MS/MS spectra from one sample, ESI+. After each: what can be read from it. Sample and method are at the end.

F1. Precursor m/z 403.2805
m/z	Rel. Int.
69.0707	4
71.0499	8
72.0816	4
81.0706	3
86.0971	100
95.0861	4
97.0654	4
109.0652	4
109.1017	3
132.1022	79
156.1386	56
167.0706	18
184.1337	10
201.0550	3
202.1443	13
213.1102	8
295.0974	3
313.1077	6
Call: The ion is C20H39N2O6+. Class: Carboxylic acids and derivatives. Retention 11.7 min.
Fragment ions: 71.0499 C4H7O+; 86.0971 C5H12N+; 95.0861 C7H11+; 132.1022 C6H14NO2+; 156.1386 C9H18NO+; 167.0706 C9H11O3+; 184.1337 C10H18NO2+; 202.1443 C10H20NO3+; 213.1102 C6H17N2O6+
Possible structures for C10H19NO3 [2M+H]+ (probability): C4:0 N-Acyl Leucine, CCCC(=O)NC(CC(C)C)C(=O)O, p=0.21; N-butyryl-isoleucine, CCCC(=O)NC(C(=O)O)C(C)CC, p=0.14; 2-(butanoylamino)hexanoic acid, CCCCC(NC(=O)CCC)C(=O)O, p=0.06; other, p=0.59

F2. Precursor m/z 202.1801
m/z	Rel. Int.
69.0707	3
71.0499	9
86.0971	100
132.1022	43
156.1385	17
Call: Likely formula C11H23NO2 ([M+H]+, ion C11H24NO2+). Retention 11.8 min.
Fragment ions: 71.0499 C4H7O+; 86.0971 C5H12N+; 132.1022 C6H14NO2+ (loss of C5H10); 156.1385 C9H18NO+ (loss of C2H6O)

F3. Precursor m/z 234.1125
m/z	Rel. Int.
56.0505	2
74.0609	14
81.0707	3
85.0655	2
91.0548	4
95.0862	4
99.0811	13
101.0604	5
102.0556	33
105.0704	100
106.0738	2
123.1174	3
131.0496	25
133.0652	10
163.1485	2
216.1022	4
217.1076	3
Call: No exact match. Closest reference: a known compound, CC(NC(=O)CCc1ccccc1)C(=O)O ([M+H]+ 222.1125), shifted by +12.0000 (+C). Formula C13H15NO3, [M+H]+. The scaffold is a hypothesis. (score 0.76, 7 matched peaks). Retention 11.8 min.
Fragment ions: 91.0548 C7H7+; 102.0556 C4H8NO2+; 105.0704 C8H9+; 133.0652 C9H9O+

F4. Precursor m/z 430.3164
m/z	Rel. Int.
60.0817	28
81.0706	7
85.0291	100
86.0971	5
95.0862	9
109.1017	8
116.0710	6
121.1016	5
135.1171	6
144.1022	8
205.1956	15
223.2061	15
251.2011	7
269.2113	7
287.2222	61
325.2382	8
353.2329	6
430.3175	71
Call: acylcarnitine; CAR 16:1;O2; C23H43NO6; [M+H]+. Retention 11.8 min.
Fragment ions: 60.0817 C3H10N+; 81.0706 C6H9+; 85.0291 C4H5O2+; 86.0971 C5H12N+; 95.0862 C7H11+; 109.1017 C8H13+; 116.0710 C5H10NO2+; 121.1016 C9H13+; 135.1171 C10H15+; 144.1022 C7H14NO2+; 205.1956 C15H25+; 223.2061 C15H27O+; 251.2011 C16H27O2+; 269.2113 C16H29O3+; 287.2222 C16H31O4+; 325.2382 C19H33O4+; 353.2329 C20H33O5+ (loss of C3H11NO); 430.3175 precursor

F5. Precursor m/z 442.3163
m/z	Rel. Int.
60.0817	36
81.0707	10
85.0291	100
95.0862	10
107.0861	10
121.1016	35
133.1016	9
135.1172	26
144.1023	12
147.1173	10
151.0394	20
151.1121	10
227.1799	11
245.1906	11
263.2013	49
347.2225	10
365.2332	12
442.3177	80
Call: Lipid: CAR 17:2;O2 (C24H43NO6, [M+H]+). Retention 11.8 min.
Fragment ions: 60.0817 C3H10N+; 81.0707 C6H9+; 85.0291 C4H5O2+; 95.0862 C7H11+; 107.0861 C8H11+; 121.1016 C9H13+; 133.1016 C10H13+; 135.1172 C10H15+; 144.1023 C7H14NO2+; 147.1173 C11H15+; 151.0394 C8H7O3+; 151.1121 C10H15O+; 227.1799 C17H23+; 263.2013 C17H27O2+; 347.2225 C21H31O4+ (loss of C3H13NO2); 365.2332 C21H33O5+ (loss of C3H11NO); 442.3177 precursor

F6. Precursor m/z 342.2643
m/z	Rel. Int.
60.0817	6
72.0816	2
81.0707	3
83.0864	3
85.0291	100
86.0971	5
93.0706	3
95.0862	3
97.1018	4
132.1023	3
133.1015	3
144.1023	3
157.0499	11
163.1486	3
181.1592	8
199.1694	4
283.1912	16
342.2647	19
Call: [M+H]+ of CAR 12:1, C19H35NO4 (rule-based lipid annotation). Retention 11.8 min.
Fragment ions: 60.0817 C3H10N+; 85.0291 C4H5O2+; 86.0971 C5H12N+; 157.0499 C7H9O4+; 181.1592 C12H21O+; 283.1912 C16H27O4+ (loss of C3H9N); 342.2647 precursor

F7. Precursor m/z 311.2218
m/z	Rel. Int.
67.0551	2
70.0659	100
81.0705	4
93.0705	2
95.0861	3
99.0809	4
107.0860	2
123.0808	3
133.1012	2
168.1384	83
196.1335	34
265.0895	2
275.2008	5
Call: No annotation. Retention 11.8 min.

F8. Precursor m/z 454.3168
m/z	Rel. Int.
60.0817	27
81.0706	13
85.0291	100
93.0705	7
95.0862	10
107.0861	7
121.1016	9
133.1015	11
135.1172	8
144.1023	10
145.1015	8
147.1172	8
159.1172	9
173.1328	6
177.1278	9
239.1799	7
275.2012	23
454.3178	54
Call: acylcarnitine; CAR 18:3;O2; C25H43NO6; [M+H]+. Retention 11.8 min.
Fragment ions: 60.0817 C3H10N+; 81.0706 C6H9+; 85.0291 C4H5O2+; 93.0705 C7H9+; 95.0862 C7H11+; 107.0861 C8H11+; 121.1016 C9H13+; 133.1015 C10H13+; 135.1172 C10H15+; 144.1023 C7H14NO2+; 145.1015 C11H13+; 147.1172 C11H15+; 159.1172 C12H15+; 173.1328 C13H17+; 177.1278 C12H17O+; 239.1799 C18H23+; 275.2012 C18H27O2+; 454.3178 precursor

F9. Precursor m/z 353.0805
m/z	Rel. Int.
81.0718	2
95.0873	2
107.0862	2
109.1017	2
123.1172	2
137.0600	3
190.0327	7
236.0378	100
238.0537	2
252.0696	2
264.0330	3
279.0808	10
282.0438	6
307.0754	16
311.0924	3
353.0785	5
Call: Likely formula C15H16N2O6S ([M+H]+, ion C15H17N2O6S+). Retention 11.8 min.
Fragment ions: 190.0327 C10H8NOS+; 236.0378 C11H10NO3S+; 279.0808 C13H15N2O3S+ (loss of C2H2O3); 282.0438 C12H12NO5S+ (loss of C3H5NO); 307.0754 C14H15N2O4S+ (loss of CH2O2); 353.0785 precursor

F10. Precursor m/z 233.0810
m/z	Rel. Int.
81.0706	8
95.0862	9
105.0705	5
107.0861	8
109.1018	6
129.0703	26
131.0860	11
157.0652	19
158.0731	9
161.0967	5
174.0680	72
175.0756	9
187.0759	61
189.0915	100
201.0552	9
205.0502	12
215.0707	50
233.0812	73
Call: The ion is C13H13O4+. Retention 11.8 min.
Fragment ions: 81.0706 C6H9+; 105.0705 C8H9+; 129.0703 C10H9+; 131.0860 C10H11+; 157.0652 C11H9O+ (loss of C2H4O3); 161.0967 C11H13O+ (loss of C2O3); 174.0680 C11H10O2+•; 175.0756 C11H11O2+ (loss of C2H2O2); 187.0759 C12H11O2+ (loss of CH2O2); 189.0915 C12H13O2+ (loss of CO2); 201.0552 C12H9O3+ (loss of CH4O); 205.0502 C11H9O4+ (loss of C2H4); 215.0707 C13H11O3+ (loss of H2O); 233.0812 precursor

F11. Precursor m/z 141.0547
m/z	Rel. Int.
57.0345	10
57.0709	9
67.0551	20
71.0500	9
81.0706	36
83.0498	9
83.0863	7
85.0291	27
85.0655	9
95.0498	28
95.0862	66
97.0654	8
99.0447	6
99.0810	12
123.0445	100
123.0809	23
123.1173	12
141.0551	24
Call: The ion is C7H9O3+. Retention 11.8 min.
Fragment ions: 57.0345 C3H5O+ (loss of C4H4O2); 57.0709 C4H9+ (loss of C3O3); 67.0551 C5H7+ (loss of C2H2O3); 71.0500 C4H7O+ (loss of C3H2O2); 83.0498 C5H7O+ (loss of C2H2O2); 85.0291 C4H5O2+ (loss of C3H4O); 85.0655 C5H9O+ (loss of C2O2); 95.0498 C6H7O+ (loss of CH2O2); 97.0654 C6H9O+ (loss of CO2); 99.0447 C5H7O2+ (loss of C2H2O); 123.0445 C7H7O2+ (loss of H2O); 141.0551 precursor

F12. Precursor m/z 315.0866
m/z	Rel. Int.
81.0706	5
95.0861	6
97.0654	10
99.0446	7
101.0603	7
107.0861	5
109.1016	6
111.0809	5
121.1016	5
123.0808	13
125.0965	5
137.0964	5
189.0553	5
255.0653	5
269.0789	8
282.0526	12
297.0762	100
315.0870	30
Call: Likely formula C17H14O6 ([M+H]+, ion C17H15O6+). Retention 11.9 min.
Fragment ions: 81.0706 C6H9+; 97.0654 C6H9O+; 99.0446 C5H7O2+; 101.0603 C5H9O2+; 189.0553 C11H9O3+; 255.0653 C15H11O4+ (loss of C2H4O2); 282.0526 C16H10O5+•; 297.0762 C17H13O5+ (loss of H2O); 315.0870 precursor

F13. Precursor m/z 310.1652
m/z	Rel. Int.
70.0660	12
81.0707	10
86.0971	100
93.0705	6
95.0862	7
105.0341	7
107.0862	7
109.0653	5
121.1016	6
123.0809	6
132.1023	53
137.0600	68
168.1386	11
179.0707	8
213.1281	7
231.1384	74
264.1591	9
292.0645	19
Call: The ion is C16H24NO5+. Retention 11.9 min.
Fragment ions: 70.0660 C4H8N+; 81.0707 C6H9+; 86.0971 C5H12N+; 93.0705 C7H9+; 95.0862 C7H11+; 105.0341 C7H5O+; 107.0862 C8H11+; 109.0653 C7H9O+; 121.1016 C9H13+; 123.0809 C8H11O+; 132.1023 C6H14NO2+; 137.0600 C8H9O2+; 168.1386 C10H18NO+; 179.0707 C10H11O3+; 213.1281 C15H17O+ (loss of CH7NO4); 231.1384 C15H19O2+ (loss of CH5NO3)

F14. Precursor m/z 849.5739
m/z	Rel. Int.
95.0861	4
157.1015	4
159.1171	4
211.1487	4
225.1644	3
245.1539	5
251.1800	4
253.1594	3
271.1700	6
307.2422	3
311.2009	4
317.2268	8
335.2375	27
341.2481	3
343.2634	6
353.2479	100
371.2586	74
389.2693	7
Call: The ion is C48H81O12+. Class: Steroids and steroid derivatives. Retention 11.9 min.
Fragment ions: 157.1015 C12H13+; 159.1171 C12H15+; 211.1487 C16H19+; 245.1539 C16H21O2+; 271.1700 C18H23O2+; 311.2009 C21H27O2+; 317.2268 C24H29+; 335.2375 C24H31O+; 343.2634 C23H35O2+; 353.2479 C24H33O2+; 371.2586 C24H35O3+; 389.2693 C24H37O4+
Possible structures for C24H40O6 [2M+H]+ (probability): CC(CCC(=O)O)C1CCC2C3C(O)C(O)C4CC(O)CCC4(C)C3CC(O)C12C, p=0.30; 1beta-Hydroxycholic acid, CC(CCC(=O)O)C1CCC2C3C(O)CC4CC(O)CC(O)C4(C)C3CC(O)C12C, p=0.07; 2b-Hydroxycholate, CC(CCC(=O)O)C1CCC2C3C(O)CC4CC(O)C(O)CC4(C)C3CC(O)C12C, p=0.06; CC(CCC(=O)O)C1CCC2C3C(O)CC4(O)CC(O)CCC4(C)C3CC(O)C12C, p=0.04; other, p=0.53

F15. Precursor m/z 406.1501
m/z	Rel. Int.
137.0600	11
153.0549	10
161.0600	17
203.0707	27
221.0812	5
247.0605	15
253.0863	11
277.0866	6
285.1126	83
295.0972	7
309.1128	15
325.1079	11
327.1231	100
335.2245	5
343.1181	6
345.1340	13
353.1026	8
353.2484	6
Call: Likely formula C20H20O8 ([M+NH4]+, ion C20H24NO8+). Retention 12.0 min.
Fragment ions: 137.0600 C8H9O2+; 153.0549 C8H9O3+; 161.0600 C10H9O2+; 203.0707 C12H11O3+; 221.0812 C12H13O4+; 247.0605 C13H11O5+; 253.0863 C16H13O3+; 277.0866 C18H13O3+; 285.1126 C17H17O4+; 295.0972 C18H15O4+; 309.1128 C19H17O4+ (loss of CH7NO4); 325.1079 C19H17O5+ (loss of CH7NO3); 327.1231 C19H19O5+ (loss of CH5NO3); 343.1181 C19H19O6+ (loss of CH5NO2); 345.1340 C19H21O6+ (loss of CH3NO2); 353.1026 C20H17O6+ (loss of 2 H2O + NH3)
Possible structures for C20H20O8 [M+NH4]+ (probability): COc1cc(C2Oc3c(OC)cc(CCC(=O)O)cc3C2C(=O)O)ccc1O (in silico), p=0.12; COc1cc(C2OC(O)C3C(c4ccc(O)c(OC)c4)OC(=O)C23)ccc1O, p=0.04; COc1cc(C2c3cc(O)c(OC)cc3C(CC(=O)O)C2C(=O)O)ccc1O, p=0.04; other, p=0.80

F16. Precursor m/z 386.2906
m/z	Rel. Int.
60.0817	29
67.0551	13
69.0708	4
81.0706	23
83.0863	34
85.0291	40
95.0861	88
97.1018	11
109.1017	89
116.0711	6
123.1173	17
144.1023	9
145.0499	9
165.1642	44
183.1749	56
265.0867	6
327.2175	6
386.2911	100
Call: Lipid: CAR 14:1;O (C21H39NO5, [M+H]+). Retention 12.0 min.
Fragment ions: 60.0817 C3H10N+; 67.0551 C5H7+; 69.0708 C5H9+; 81.0706 C6H9+; 83.0863 C6H11+; 85.0291 C4H5O2+; 95.0861 C7H11+; 97.1018 C7H13+; 109.1017 C8H13+; 116.0711 C5H10NO2+; 123.1173 C9H15+; 144.1023 C7H14NO2+; 145.0499 C6H9O4+; 165.1642 C12H21+; 183.1749 C12H23O+; 327.2175 C18H31O5+ (loss of C3H9N); 386.2911 precursor

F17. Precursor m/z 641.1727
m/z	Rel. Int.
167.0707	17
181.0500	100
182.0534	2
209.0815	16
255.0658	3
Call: Ion formula probably C28H33O17+. Retention 12.0 min.
Fragment ions: 167.0707 C9H11O3+; 181.0500 C9H9O4+; 209.0815 C11H13O4+

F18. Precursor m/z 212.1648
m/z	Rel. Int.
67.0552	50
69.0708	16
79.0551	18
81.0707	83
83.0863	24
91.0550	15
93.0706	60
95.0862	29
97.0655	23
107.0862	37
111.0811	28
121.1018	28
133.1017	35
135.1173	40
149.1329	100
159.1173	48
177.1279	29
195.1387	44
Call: The ion is C12H22NO2+. Retention 12.1 min.
Fragment ions: 67.0552 C5H7+; 69.0708 C5H9+; 79.0551 C6H7+; 81.0707 C6H9+; 83.0863 C6H11+; 91.0550 C7H7+; 93.0706 C7H9+; 95.0862 C7H11+; 97.0655 C6H9O+; 107.0862 C8H11+; 111.0811 C7H11O+; 121.1018 C9H13+ (loss of C3H9NO2); 133.1017 C10H13+ (loss of C2H9NO2); 135.1173 C10H15+ (loss of C2H7NO2); 149.1329 C11H17+ (loss of CH5NO2); 159.1173 C12H15+ (loss of 2 H2O + NH3); 177.1279 C12H17O+ (loss of H2O + NH3); 195.1387 C12H19O2+ (loss of NH3)

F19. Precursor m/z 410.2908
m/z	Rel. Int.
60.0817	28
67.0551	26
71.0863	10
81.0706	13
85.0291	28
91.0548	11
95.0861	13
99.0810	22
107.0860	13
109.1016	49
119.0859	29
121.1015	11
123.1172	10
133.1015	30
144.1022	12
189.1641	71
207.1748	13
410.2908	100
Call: The ion is C23H40NO5+. Retention 12.1 min.
Fragment ions: 60.0817 C3H10N+; 67.0551 C5H7+; 71.0863 C5H11+; 81.0706 C6H9+; 85.0291 C4H5O2+; 91.0548 C7H7+; 95.0861 C7H11+; 99.0810 C6H11O+; 107.0860 C8H11+; 109.1016 C8H13+; 119.0859 C9H11+; 121.1015 C9H13+; 123.1172 C9H15+; 133.1015 C10H13+; 144.1022 C7H14NO2+; 189.1641 C14H21+; 207.1748 C14H23O+; 410.2908 precursor

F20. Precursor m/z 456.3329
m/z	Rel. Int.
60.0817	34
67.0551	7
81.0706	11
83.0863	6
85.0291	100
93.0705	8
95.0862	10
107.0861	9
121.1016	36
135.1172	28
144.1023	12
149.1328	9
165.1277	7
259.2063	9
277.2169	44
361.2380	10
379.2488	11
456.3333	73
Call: CAR 18:2;O2, C25H45NO6, [M+H]+; acylcarnitine by its class-specific fragments. Retention 12.1 min.
Fragment ions: 60.0817 C3H10N+; 67.0551 C5H7+; 81.0706 C6H9+; 83.0863 C6H11+; 85.0291 C4H5O2+; 93.0705 C7H9+; 95.0862 C7H11+; 107.0861 C8H11+; 121.1016 C9H13+; 135.1172 C10H15+; 144.1023 C7H14NO2+; 149.1328 C11H17+; 165.1277 C11H17O+; 277.2169 C18H29O2+; 361.2380 C22H33O4+ (loss of C3H13NO2); 379.2488 C22H35O5+ (loss of C3H11NO); 456.3333 precursor

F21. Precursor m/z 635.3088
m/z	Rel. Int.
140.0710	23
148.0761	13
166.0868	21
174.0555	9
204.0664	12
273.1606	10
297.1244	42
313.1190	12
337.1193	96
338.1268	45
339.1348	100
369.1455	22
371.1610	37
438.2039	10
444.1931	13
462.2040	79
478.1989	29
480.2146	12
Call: Likely formula C34H42N4O8 ([M+H]+, ion C34H43N4O8+). Retention 12.1 min.
Fragment ions: 140.0710 C7H10NO2+; 148.0761 C9H10NO+; 166.0868 C9H12NO2+; 174.0555 C10H8NO2+; 204.0664 C11H10NO3+; 273.1606 C16H21N2O2+; 297.1244 C17H17N2O3+; 313.1190 C17H17N2O4+; 337.1193 C19H17N2O4+; 338.1268 C19H18N2O4+•; 339.1348 C19H19N2O4+; 369.1455 C20H21N2O5+; 371.1610 C20H23N2O5+; 438.2039 C24H28N3O5+; 444.1931 C26H26N3O4+; 462.2040 C26H28N3O5+; 478.1989 C26H28N3O6+; 480.2146 C26H30N3O6+
Possible structures for C34H42N4O8 [M+H]+ (probability): CCC1=C(C)C(Cc2[nH]c(C3c4[nH]c(CC5NC(=O)C(C)=C5CCO)c(C)c4C(=O)C3C(=O)OC)c(CCC(=O)O)c2C)NC1=O (in silico), p=0.21; other, p=0.79

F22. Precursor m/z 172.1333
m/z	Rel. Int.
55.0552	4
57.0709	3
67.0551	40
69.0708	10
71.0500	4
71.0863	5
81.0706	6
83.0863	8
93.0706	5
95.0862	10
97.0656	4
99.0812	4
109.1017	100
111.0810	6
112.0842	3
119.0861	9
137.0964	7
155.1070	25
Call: The ion is C9H18NO2+. Retention 12.1 min.
Fragment ions: 55.0552 C4H7+; 67.0551 C5H7+; 69.0708 C5H9+; 71.0500 C4H7O+; 71.0863 C5H11+; 81.0706 C6H9+ (loss of C3H9NO2); 83.0863 C6H11+ (loss of C3H7NO2); 93.0706 C7H9+ (loss of C2H9NO2); 95.0862 C7H11+ (loss of C2H7NO2); 99.0812 C6H11O+ (loss of C3H7NO); 109.1017 C8H13+ (loss of CH5NO2); 111.0810 C7H11O+ (loss of C2H7NO); 119.0861 C9H11+ (loss of 2 H2O + NH3); 137.0964 C9H13O+ (loss of H2O + NH3); 155.1070 C9H15O2+ (loss of NH3)

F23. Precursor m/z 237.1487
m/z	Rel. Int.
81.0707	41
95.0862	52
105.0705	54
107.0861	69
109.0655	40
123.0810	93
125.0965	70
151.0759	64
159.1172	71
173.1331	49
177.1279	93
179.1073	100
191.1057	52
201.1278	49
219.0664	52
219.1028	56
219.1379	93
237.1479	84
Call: Unassigned. Retention 12.1 min.

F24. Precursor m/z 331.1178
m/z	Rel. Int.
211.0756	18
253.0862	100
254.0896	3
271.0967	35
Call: Likely formula C18H18O6 ([M+H]+, ion C18H19O6+). Retention 12.2 min.
Fragment ions: 211.0756 C14H11O2+; 253.0862 C16H13O3+ (loss of C2H6O3); 271.0967 C16H15O4+ (loss of C2H4O2)
Possible structures for C18H18O6 [M+H]+ (probability): O=C(O)CCc1ccc(O)c(-c2cc(CCC(=O)O)ccc2O)c1, p=0.30; O=C(O)CCc1ccc(Oc2cc(CCC(=O)O)ccc2O)cc1, p=0.22; other, p=0.48

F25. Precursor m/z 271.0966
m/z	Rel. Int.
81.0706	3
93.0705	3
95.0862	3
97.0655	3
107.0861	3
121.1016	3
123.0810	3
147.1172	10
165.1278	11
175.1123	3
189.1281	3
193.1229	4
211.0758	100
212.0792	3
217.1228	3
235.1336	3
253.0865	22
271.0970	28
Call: Ion formula probably C16H15O4+. Retention 12.2 min.
Fragment ions: 211.0758 C14H11O2+ (loss of C2H4O2); 253.0865 C16H13O3+ (loss of H2O); 271.0970 precursor

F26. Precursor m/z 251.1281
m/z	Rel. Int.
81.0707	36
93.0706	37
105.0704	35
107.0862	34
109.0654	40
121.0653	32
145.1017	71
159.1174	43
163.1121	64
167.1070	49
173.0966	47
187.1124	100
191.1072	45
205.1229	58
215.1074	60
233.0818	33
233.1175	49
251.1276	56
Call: The ion is C14H19O4+. Retention 12.2 min.
Fragment ions: 81.0707 C6H9+; 93.0706 C7H9+; 105.0704 C8H9+; 107.0862 C8H11+; 109.0654 C7H9O+; 121.0653 C8H9O+; 145.1017 C11H13+; 159.1174 C12H15+ (loss of C2H4O4); 163.1121 C11H15O+ (loss of C3H4O3); 167.1070 C10H15O2+ (loss of C4H4O2); 173.0966 C12H13O+ (loss of C2H6O3); 187.1124 C13H15O+ (loss of CH2O2 + H2O); 191.1072 C12H15O2+ (loss of C2H4O2); 205.1229 C13H17O2+ (loss of CH2O2); 215.1074 C14H15O2+ (loss of 2 H2O); 233.1175 C14H17O3+ (loss of H2O); 251.1276 precursor

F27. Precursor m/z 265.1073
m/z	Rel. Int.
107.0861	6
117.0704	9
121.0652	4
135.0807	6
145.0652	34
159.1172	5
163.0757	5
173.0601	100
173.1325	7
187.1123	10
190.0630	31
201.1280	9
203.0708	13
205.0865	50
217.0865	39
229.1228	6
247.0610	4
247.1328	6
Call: The ion is C14H17O5+. Retention 12.2 min.
Fragment ions: 107.0861 C8H11+; 117.0704 C9H9+; 121.0652 C8H9O+; 135.0807 C9H11O+; 145.0652 C10H9O+; 159.1172 C12H15+; 163.0757 C10H11O2+; 173.0601 C11H9O2+ (loss of C3H8O3); 187.1123 C13H15O+ (loss of CH2O4); 190.0630 C11H10O3+•; 203.0708 C12H11O3+ (loss of C2H6O2); 205.0865 C12H13O3+ (loss of C2H4O2); 217.0865 C13H13O3+ (loss of CH4O2)

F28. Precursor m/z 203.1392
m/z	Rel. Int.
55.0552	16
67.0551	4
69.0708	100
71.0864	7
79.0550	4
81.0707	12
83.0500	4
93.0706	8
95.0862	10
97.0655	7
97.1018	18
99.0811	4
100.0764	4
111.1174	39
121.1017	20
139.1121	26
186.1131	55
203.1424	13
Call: The ion is C9H19N2O3+. Retention 12.2 min.
Fragment ions: 55.0552 C4H7+; 69.0708 C5H9+; 71.0864 C5H11+; 79.0550 C6H7+; 81.0707 C6H9+; 93.0706 C7H9+; 95.0862 C7H11+; 97.0655 C6H9O+; 97.1018 C7H13+; 100.0764 C5H10NO+; 111.1174 C8H15+ (loss of CH4N2O3); 186.1131 C9H16NO3+ (loss of NH3); 203.1424 precursor

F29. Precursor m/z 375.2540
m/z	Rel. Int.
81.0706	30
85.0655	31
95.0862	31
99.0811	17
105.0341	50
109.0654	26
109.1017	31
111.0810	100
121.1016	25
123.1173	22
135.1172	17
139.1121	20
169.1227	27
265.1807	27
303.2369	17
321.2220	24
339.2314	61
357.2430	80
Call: The ion is C23H35O4+. Retention 12.2 min.
Fragment ions: 81.0706 C6H9+; 85.0655 C5H9O+; 95.0862 C7H11+; 99.0811 C6H11O+; 105.0341 C7H5O+; 109.0654 C7H9O+; 109.1017 C8H13+; 111.0810 C7H11O+; 121.1016 C9H13+; 123.1173 C9H15+; 135.1172 C10H15+; 139.1121 C9H15O+; 169.1227 C10H17O2+; 265.1807 C16H25O3+; 321.2220 C23H29O+ (loss of 3 H2O); 357.2430 C23H33O3+ (loss of H2O)

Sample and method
Organism or sample type: Mus musculus
Mass spectrometer: Q-Exactive
Study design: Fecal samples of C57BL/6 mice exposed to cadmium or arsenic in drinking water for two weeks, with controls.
Sample metadata: material: feces; time: 2 weeks exposure; strain: C57BL/6; medium: drinking water; method: nanoLC Q-Exactive positive DDA
Dataset: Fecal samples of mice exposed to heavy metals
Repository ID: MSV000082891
